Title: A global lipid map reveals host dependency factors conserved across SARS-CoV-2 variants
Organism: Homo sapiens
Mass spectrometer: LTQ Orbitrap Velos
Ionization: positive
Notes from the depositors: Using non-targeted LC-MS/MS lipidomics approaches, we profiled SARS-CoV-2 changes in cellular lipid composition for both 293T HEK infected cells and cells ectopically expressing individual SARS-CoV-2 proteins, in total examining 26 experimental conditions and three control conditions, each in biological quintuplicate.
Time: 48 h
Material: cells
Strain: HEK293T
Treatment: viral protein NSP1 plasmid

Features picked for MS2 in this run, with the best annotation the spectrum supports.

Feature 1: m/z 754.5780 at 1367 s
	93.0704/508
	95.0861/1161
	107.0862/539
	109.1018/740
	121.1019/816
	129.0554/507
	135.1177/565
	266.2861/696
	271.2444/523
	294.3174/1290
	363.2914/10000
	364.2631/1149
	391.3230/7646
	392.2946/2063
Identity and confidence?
The ion is C43H81NO7P+. Estimated probability 1.00.
Assigned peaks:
392.2946 C20H43NO4P+
391.3230 C25H43O3+
364.2631 C18H39NO4P+
363.2914 C23H39O3+
294.3174 C20H40N+
271.2444 C20H31+
266.2861 C18H36N+
135.1177 C10H15+
129.0554 C6H9O3+
121.1019 C9H13+
109.1018 C8H13+
107.0862 C8H11+
95.0861 C7H11+
93.0704 C7H9+

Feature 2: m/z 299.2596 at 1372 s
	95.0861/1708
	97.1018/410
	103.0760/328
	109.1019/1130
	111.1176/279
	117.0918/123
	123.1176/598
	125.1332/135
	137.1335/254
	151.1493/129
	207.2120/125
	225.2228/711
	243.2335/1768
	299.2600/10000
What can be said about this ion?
The ion is C18H35O3+. Estimated probability 0.99.
Assigned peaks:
299.2600 precursor
243.2335 C15H31O2+
225.2228 C15H29O+
207.2120 C15H27+
151.1493 C11H19+
137.1335 C10H17+
125.1332 C9H17+
123.1176 C9H15+
117.0918 C6H13O2+
111.1176 C8H15+
109.1019 C8H13+
103.0760 C5H11O2+
97.1018 C7H13+
95.0861 C7H11+

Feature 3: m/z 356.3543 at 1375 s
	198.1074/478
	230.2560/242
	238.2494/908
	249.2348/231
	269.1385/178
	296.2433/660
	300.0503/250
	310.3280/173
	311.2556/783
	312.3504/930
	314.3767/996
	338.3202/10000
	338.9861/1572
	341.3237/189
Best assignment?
The ion is C22H46NO2+. Estimated probability 0.96.

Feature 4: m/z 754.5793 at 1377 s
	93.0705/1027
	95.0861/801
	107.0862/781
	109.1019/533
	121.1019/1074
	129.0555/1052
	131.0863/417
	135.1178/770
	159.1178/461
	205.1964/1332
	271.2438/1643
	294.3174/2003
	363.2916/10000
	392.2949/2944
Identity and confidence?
The ion is C43H81NO7P+. Estimated probability 1.00.
Assigned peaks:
392.2949 C20H43NO4P+
363.2916 C23H39O3+
294.3174 C20H40N+
271.2438 C20H31+
205.1964 C15H25+
159.1178 C12H15+
135.1178 C10H15+
131.0863 C10H11+
129.0555 C6H9O3+
121.1019 C9H13+
109.1019 C8H13+
107.0862 C8H11+
95.0861 C7H11+
93.0705 C7H9+

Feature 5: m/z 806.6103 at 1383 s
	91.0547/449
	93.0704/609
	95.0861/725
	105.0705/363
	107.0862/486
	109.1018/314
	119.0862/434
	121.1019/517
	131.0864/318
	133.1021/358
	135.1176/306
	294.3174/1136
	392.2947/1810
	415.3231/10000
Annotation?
The ion is C47H85NO7P+. Estimated probability 0.99.
Assigned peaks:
415.3231 C27H43O3+
392.2947 C20H43NO4P+
294.3174 C20H40N+
121.1019 C9H13+
119.0862 C9H11+
107.0862 C8H11+
95.0861 C7H11+
93.0704 C7H9+
91.0547 C7H7+

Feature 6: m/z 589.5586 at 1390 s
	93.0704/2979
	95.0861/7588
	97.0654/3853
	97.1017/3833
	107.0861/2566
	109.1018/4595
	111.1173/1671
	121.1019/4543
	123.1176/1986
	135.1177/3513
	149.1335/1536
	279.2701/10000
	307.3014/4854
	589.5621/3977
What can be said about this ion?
The ion is C39H73O3+. Estimated probability 0.99.
Assigned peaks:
589.5621 precursor
307.3014 C21H39O+
279.2701 C19H35O+
149.1335 C11H17+
135.1177 C10H15+
123.1176 C9H15+
121.1019 C9H13+
111.1173 C8H15+
109.1018 C8H13+
107.0861 C8H11+
97.1017 C7H13+
97.0654 C6H9O+
95.0861 C7H11+
93.0704 C7H9+

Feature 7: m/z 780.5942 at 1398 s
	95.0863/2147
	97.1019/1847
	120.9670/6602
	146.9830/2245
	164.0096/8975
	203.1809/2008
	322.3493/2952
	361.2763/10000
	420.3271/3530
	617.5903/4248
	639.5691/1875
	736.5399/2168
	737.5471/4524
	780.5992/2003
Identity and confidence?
C45H83NO7P+; most likely C45H82NO7P as [M+H]+. No structure assigned. Class: Glycerophospholipids. Estimated probability 0.99.
Assigned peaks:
780.5992 precursor
617.5903 C41H77O3+
361.2763 C23H37O3+
322.3493 C22H44N+
203.1809 C15H23+
97.1019 C7H13+
95.0863 C7H11+

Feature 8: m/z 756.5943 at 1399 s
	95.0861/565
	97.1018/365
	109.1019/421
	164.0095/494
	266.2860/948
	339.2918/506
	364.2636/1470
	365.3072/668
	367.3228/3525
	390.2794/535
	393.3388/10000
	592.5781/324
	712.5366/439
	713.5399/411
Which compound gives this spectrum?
The ion is C43H83NO7P+. Estimated probability 0.98.
Assigned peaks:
393.3388 C25H45O3+
390.2794 C20H41NO4P+
367.3228 C23H43O3+
365.3072 C23H41O3+
364.2636 C18H39NO4P+
339.2918 C21H39O3+
266.2860 C18H36N+
109.1019 C8H13+
95.0861 C7H11+
